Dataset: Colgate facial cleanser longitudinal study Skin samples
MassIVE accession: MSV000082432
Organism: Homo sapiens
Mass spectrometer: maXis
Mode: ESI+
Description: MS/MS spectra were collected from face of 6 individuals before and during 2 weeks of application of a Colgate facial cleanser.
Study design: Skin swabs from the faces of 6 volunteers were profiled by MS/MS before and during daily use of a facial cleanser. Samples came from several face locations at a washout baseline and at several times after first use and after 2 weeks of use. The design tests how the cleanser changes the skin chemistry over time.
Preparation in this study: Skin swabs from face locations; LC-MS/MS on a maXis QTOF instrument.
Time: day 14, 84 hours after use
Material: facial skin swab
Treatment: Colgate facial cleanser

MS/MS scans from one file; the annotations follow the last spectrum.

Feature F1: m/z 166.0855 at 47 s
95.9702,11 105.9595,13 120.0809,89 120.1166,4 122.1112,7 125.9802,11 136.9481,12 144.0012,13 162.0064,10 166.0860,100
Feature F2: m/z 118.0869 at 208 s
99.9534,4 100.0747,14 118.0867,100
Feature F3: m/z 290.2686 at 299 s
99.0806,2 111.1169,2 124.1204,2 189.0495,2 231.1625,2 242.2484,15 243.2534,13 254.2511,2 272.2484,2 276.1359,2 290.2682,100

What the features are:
F1 (166.0855): C9H12NO2+; most likely C9H11NO2 as [M+H]+. No structure assigned.
Annotated peaks: 166.0860 C9H12NO2+ precursor; 120.0809 C8H10N+
Ranked candidates for C9H11NO2 [M+H]+: 0.17 Phenylalanine, NC(Cc1ccccc1)C(=O)O; 0.83 none of these
F2 (118.0869): The ion is C5H12NO2+.
Annotated peaks: 118.0867 C5H12NO2+ precursor; 100.0747 C5H10NO+
F3 (290.2686): C16H36NO3+; most likely C16H35NO3 as [M+H]+. No structure assigned.
Annotated peaks: 290.2682 C16H36NO3+ precursor; 242.2484 C15H32NO+; 111.1169 C8H15+; 99.0806 C6H11O+
